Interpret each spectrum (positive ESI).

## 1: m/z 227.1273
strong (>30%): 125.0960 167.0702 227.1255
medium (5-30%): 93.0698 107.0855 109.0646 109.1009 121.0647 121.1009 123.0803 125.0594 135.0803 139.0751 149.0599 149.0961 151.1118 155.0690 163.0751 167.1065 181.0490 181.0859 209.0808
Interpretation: No annotation. RT = 1.9 min

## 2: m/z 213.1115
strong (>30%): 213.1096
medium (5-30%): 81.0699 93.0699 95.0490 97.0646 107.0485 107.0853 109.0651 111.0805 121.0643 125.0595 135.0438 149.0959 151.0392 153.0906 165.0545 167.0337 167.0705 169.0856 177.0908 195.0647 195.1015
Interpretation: Unassigned. RT = 1.3 min

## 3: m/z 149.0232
strong (>30%): 105.0334 [C7H5O+ (CO2 lost)] 149.0232 [C8H5O3+ (precursor)]
medium (5-30%): 93.0698 121.0283 [C7H5O2+ (CO lost)] 121.0647 131.0853
weak (<5%): 79.0545 91.0542 93.0335 [C6H5O+ (C2O2 lost)] 95.0492 103.0542 105.0697 107.0490 107.0854 111.0438 121.0393 121.1008 131.0490 139.0389
Interpretation: The ion is C8H5O3+. RT = 1.8 min

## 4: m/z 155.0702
strong (>30%): 81.0700 [C6H9+ (C2H2O3 lost)] 97.0647 [C6H9O+ (C2H2O2 lost)] 99.0440 [C5H7O2+ (C3H4O lost)] 109.0647 [C7H9O+ (CH2O2 lost)] 111.0440 [C6H7O2+ (C2H4O lost)] 155.0701 [C8H11O3+ (precursor)]
medium (5-30%): 79.0544 [C6H7+ (C2H4O3 lost)] 83.0492 [C5H7O+ (C3H4O2 lost)] 85.0648 [C5H9O+ (C3H2O2 lost)] 93.0698 [C7H9+ (CH2O3 lost)] 95.0491 [C6H7O+ (C2H4O2 lost)] 95.0854 109.1010 111.0801 [C7H11O+ (CO2 lost)] 113.0595 [C6H9O2+ (C2H2O lost)] 113.9636 127.0753 [C7H11O2+ (CO lost)] 129.0544 [C6H9O3+ (C2H2 lost)] 137.0597 [C8H9O2+ (H2O lost)] 137.0960
weak (<5%): 131.9740 140.0466
Interpretation: The ion is C8H11O3+. RT = 1.1 min

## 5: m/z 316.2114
strong (>30%): 102.0913 [C5H12NO+] 316.2114 [C16H30NO5+ (precursor)]
medium (5-30%): 81.0700 [C6H9+] 115.0386 [C5H7O3+] 123.1166 [C9H15+ (C7H15NO5 lost)]
weak (<5%): 84.0807 [C5H10N+] 128.1068 284.0997
Interpretation: Ion C16H30NO5+, likely [M+H]+ of C16H29NO5; structure open. Class: Fatty Acyls. RT = 2.1 min.
Candidates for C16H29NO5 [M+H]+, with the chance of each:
- COC(=O)CCC(=O)OCCN1C(C)(C)CC(O)CC1(C)C, p=11%
- CC1(C)CC(OC(=O)CCCC(=O)O)CC(C)(C)N1CCO (in silico), p=3%
- COC(=O)CCC(=O)OC1CC(C)(C)N(CCO)C(C)(C)C1 (in silico), p=3%
- something else, p=83%

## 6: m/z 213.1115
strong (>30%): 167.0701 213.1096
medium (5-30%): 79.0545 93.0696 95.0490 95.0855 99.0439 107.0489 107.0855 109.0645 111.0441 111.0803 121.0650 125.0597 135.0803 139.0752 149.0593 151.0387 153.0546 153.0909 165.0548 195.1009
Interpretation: No annotation. RT = 1.4 min

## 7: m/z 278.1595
strong (>30%): 86.0601 [C4H8NO+ (C8H16O5 lost)] 104.0705 [C4H10NO2+ (C8H14O4 lost)]
medium (5-30%): 83.0855 [C6H11+ (C6H13NO6 lost)] 122.0810 [C4H12NO3+ (C8H12O3 lost)] 155.0702 260.1480 [C12H22NO5+ (H2O lost)] 278.1590 [C12H24NO6+ (precursor)]
weak (<5%): 154.8531
Interpretation: Ion C12H24NO6+, likely [M+H]+ of C12H23NO6; structure open. RT = 1.5 min

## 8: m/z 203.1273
strong (>30%): 83.0856 [C6H11+ (C4H8O4 lost)] 111.0803 [C7H11O+ (C3H8O3 lost)] 203.1273 [C10H19O4+ (precursor)]
medium (5-30%): 91.0542 [C7H7+ (C3H12O4 lost)] 93.0698 [C7H9+ (C3H10O4 lost)] 129.0909 [C7H13O2+ (C3H6O2 lost)]
weak (<5%): 87.0803
Interpretation: The ion is C10H19O4+. RT = 2.1 min

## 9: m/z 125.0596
strong (>30%): 79.0544 [C6H7+ (CH2O2 lost)] 83.0492 [C5H7O+ (C2H2O lost)] 97.0648 [C6H9O+ (CO lost)] 107.0854 125.0596 [C7H9O2+ (precursor)]
medium (5-30%): 81.0336 [C5H5O+ (C2H4O lost)] 81.0699 [C6H9+ (CO2 lost)] 91.0541 95.0126 [C5H3O2+ (C2H6 lost)] 95.0491 [C6H7O+ (CH2O lost)] 97.0284 [C5H5O2+ (C2H4 lost)] 97.1011 107.0490 [C7H7O+ (H2O lost)] 110.0360 [C6H6O2+•] 111.0439 [C6H7O2+ (CH2 lost)]
weak (<5%): 82.0413 83.0854 93.0335 97.0075 105.0698 109.0648
Interpretation: Ion C7H9O2+, likely [M+H]+ of C7H8O2; structure open. Class: Phenols. RT = 1.9 min.
Candidates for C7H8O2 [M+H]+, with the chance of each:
- Guaiacol, COc1ccccc1O, p=12%
- 3-methoxyphenol, COc1cccc(O)c1, p=6%
- 4-Methoxyphenol, COc1ccc(O)cc1, p=6%
- Methylhydroquinone, Cc1cc(O)ccc1O, p=5%
- something else, p=71%

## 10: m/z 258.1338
strong (>30%): 258.1334 [C12H20NO5+ (precursor)]
medium (5-30%): 136.0757 [C8H10NO+ (C4H10O4 lost)] 154.0860 [C8H12NO2+ (C4H8O3 lost)] 240.1230 [C12H18NO4+ (H2O lost)]
weak (<5%): 94.0648 [C6H8N+ (C6H12O5 lost)] 118.0654 [C8H8N+ (C4H12O5 lost)] 198.0750 [C9H12NO4+ (C3H8O lost)]
Interpretation: Ion C12H20NO5+, likely [M+H]+ of C12H19NO5; structure open. RT = 1.1 min.
Candidates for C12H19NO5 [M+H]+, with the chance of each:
- O=C(OC1CN2CCC(O)C2C(O)C1O)C1CC1, p=31%
- O=C(OC1C(O)C(O)CN2CCC(O)C12)C1CC1, p=19%
- O=C(OC1C(O)CN2CCC(O)C2C1O)C1CC1, p=12%
- something else, p=38%

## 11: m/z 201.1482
strong (>30%): 81.0700 [C6H9+ (C5H12O3 lost)]
medium (5-30%): 79.0544 [C6H7+ (C5H14O3 lost)] 95.0491 [C6H7O+ (C5H14O2 lost)] 95.0855 [C7H11+ (C4H10O3 lost)] 97.0648 [C6H9O+ (C5H12O2 lost)] 99.0803 [C6H11O+ (C5H10O2 lost)] 109.0647 [C7H9O+ (C4H12O2 lost)] 127.0750 [C7H11O2+ (C4H10O lost)] 127.1112 [C8H15O+ (C3H6O2 lost)] 129.0544 [C6H9O3+ (C5H12 lost)] 137.0963 [C9H13O+ (C2H8O2 lost)] 155.1064 [C9H15O2+ (C2H6O lost)] 183.1014
weak (<5%): 85.0646 93.0695 99.0440 109.1005 137.0593 145.0856 [C7H13O3+ (C4H8 lost)] 159.0801 165.0909 169.0123
Interpretation: The ion is C11H21O3+. RT = 2.0 min

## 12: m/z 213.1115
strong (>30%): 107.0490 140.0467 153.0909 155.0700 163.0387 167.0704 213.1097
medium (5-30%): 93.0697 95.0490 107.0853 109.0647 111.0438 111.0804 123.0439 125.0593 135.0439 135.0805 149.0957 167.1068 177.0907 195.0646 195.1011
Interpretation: No confident match or formula. RT = 1.8 min

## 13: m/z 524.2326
strong (>30%): 195.1013 [C11H15O3+]
medium (5-30%): 85.0283 [C4H5O2+] 107.0490 [C7H7O+] 163.0753 [C10H11O2+] 167.0704 [C9H11O3+] 185.0805 [C9H13O4+] 209.0802 [C11H13O4+]
weak (<5%): 97.0283 [C5H5O2+] 135.0801 138.0316 153.0547 [C8H9O3+] 170.0576 216.0416 227.0913 [C11H15O5+] 295.9875
Interpretation: Ion C22H38NO13+, likely [M+NH4]+ of C22H34O13; structure open. RT = 2.2 min

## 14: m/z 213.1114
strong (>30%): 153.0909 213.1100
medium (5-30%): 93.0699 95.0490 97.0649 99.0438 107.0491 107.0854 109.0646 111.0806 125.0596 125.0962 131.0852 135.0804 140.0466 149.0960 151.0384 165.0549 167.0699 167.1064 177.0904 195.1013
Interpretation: No annotation. RT = 1.7 min

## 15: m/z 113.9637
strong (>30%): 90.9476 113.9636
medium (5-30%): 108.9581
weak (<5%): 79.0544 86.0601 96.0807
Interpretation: Unknown. RT = 1.2 min

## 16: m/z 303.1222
strong (>30%): 137.0596 [C8H9O2+ (C9H10O3 lost)]
medium (5-30%): 99.0443 [C5H7O2+] 119.0489 [C8H7O+ (C9H12O4 lost)] 131.0488 [C9H7O+ (C8H12O4 lost)] 149.0596 [C9H9O2+ (C8H10O3 lost)] 151.0747 [C9H11O2+ (C8H8O3 lost)] 163.0755 [C10H11O2+ (C7H8O3 lost)] 165.0694 [C13H9+ (C4H10O5 lost)] 175.0742 [C11H11O2+ (C6H8O3 lost)] 183.0804 [C13H11O+ (C4H8O4 lost)] 211.0758 [C14H11O2+ (C3H8O3 lost)] 215.1067 [C14H15O2+ (C3H4O3 lost)] 217.9903 225.0904 [C15H13O2+ (C2H6O3 lost)] 243.1008 [C15H15O3+ (C2H4O2 lost)] 271.0959 [C16H15O4+ (CH4O lost)] 279.9901 288.1005
weak (<5%): 122.0357 176.9629 207.0434 235.9992
Interpretation: The ion is C17H19O5+. RT = 1.9 min

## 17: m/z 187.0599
strong (>30%): 127.0388 [C6H7O3+ (C2H4O2 lost)] 155.0337 [C7H7O4+ (CH4O lost)]
medium (5-30%): 109.0282 [C6H5O2+ (C2H6O3 lost)] 141.0544 [C7H9O3+ (CH2O2 lost)]
weak (<5%): 112.0152 131.0856 141.0906 159.0801 169.0490 [C8H9O4+ (H2O lost)] 187.0594 [C8H11O5+ (precursor)]
Interpretation: Ion C8H11O5+, likely [M+H]+ of C8H10O5; structure open. RT = 1.7 min.
Candidates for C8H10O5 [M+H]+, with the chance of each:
- 5,6-dimethoxybenzene-1,2,4-triol, COc1c(O)cc(O)c(O)c1OC, p=8%
- 3,6-dimethoxybenzene-1,2,4-triol, COc1cc(O)c(OC)c(O)c1O (in silico), p=7%
- 2,4-dimethoxybenzene-1,3,5-triol, COc1c(O)cc(O)c(OC)c1O, p=4%
- 4R-Talactone B, COC(=O)CC1=C(O)C(=O)OC1C, p=4%
- something else, p=77%

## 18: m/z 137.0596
strong (>30%): 81.0699 [C6H9+ (C2O2 lost)] 91.0542 [C7H7+ (CH2O2 lost)] 109.0647 [C7H9O+ (CO lost)] 137.0596 [C8H9O2+ (precursor)]
medium (5-30%): 79.0543 [C6H7+ (C2H2O2 lost)] 93.0698 [C7H9+ (CO2 lost)] 95.0491 [C6H7O+ (C2H2O lost)] 119.0490 [C8H7O+ (H2O lost)]
weak (<5%): 81.0335 95.0854 109.1011 119.0855 122.0358 127.0752
Interpretation: The ion is C8H9O2+. RT = 1.2 min

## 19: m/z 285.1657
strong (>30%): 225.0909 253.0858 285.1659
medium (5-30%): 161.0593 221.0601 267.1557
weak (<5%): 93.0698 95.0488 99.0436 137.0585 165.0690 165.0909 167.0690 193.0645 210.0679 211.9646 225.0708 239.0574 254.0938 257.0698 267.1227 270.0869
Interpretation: No annotation. RT = 1.9 min

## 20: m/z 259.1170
strong (>30%): 93.0698 [C7H9+ (C5H10O6 lost)] 139.0752 [C8H11O2+ (C4H8O4 lost)] 167.0701 [C9H11O3+ (C3H8O3 lost)]
medium (5-30%): 79.0544 [C6H7+ (C6H12O6 lost)] 83.0857 [C6H11+ (C6H8O6 lost)] 111.0804 [C7H11O+ (C5H8O5 lost)] 121.0647 [C8H9O+ (C4H10O5 lost)] 259.1166 [C12H19O6+ (precursor)]
weak (<5%): 98.9753 125.0597 157.0860 185.0805 195.1010 241.0010 241.1071
Interpretation: Ion C12H19O6+, likely [M+H]+ of C12H18O6; structure open. RT = 2.0 min

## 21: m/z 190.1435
strong (>30%): 95.0855 [C7H11+ (C2H9NO3 lost)] 112.1120 [C7H14N+ (C2H6O3 lost)] 130.1225 [C7H16NO+ (C2H4O2 lost)] 172.1330 [C9H18NO2+ (H2O lost)]
medium (5-30%): 88.0393 [C3H6NO2+ (C6H14O lost)] 109.1008 [C8H13+ (CH7NO3 lost)] 126.1278 [C8H16N+ (CH2O2 + H2O lost)] 137.0956 [C9H13O+ (2 H2O + NH3 lost)] 149.0231 154.1227 [C9H16NO+ (2 H2O lost)] 162.0545 190.1443 [C9H20NO3+ (precursor)]
weak (<5%): 93.0696 113.0961 [C7H13O+ (C2H7NO2 lost)] 125.0852 162.1126 [C7H16NO3+ (C2H4 lost)] 165.1201 188.0252
Interpretation: Ion C9H20NO3+, likely [M+H]+ of C9H19NO3; structure open. Class: Carboxylic acids and derivatives. RT = 1.8 min.
Candidates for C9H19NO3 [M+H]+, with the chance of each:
- CCCCCC(O)C(N)CC(=O)O (in silico), p=19%
- CCCCC(O)CC(N)CC(=O)O (in silico), p=3%
- something else, p=78%

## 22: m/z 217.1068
strong (>30%): 143.0701 [C7H11O3+ (C3H6O2 lost)] 217.1066 [C10H17O5+ (precursor)]
medium (5-30%): 79.0543 [C6H7+ (C4H10O5 lost)] 97.0647 [C6H9O+ (C4H8O4 lost)] 115.0753 [C6H11O2+ (C4H6O3 lost)] 125.0596 [C7H9O2+ (C3H8O3 lost)] 161.0806 [C7H13O4+ (C3H4O lost)]
weak (<5%): 81.0335 153.0908
Interpretation: Ion formula probably C10H17O5+. RT = 2.1 min

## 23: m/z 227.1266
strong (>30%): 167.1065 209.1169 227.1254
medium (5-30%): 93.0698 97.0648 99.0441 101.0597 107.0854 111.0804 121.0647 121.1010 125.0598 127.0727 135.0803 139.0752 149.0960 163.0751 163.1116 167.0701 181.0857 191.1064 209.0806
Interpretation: No confident match or formula. RT = 2.1 min

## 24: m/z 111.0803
strong (>30%): 83.0856 [C6H11+ (CO lost)] 111.0803 [C7H11O+ (precursor)]
medium (5-30%): 83.0492 [C5H7O+ (C2H4 lost)] 91.0542 93.0334 93.0699 [C7H9+ (H2O lost)]
weak (<5%): 81.0698 82.9893 95.0492 [C6H7O+ (CH4 lost)]
Interpretation: The ion is C7H11O+. RT = 1.8 min

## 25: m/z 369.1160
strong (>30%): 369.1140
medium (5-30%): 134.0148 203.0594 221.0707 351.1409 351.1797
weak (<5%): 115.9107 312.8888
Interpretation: Not annotated. RT = 2.0 min

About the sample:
Species named by the depositors: Homo sapiens
Acquired on: Q Exactive
Run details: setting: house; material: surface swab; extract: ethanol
Study: Homechem LCMS data
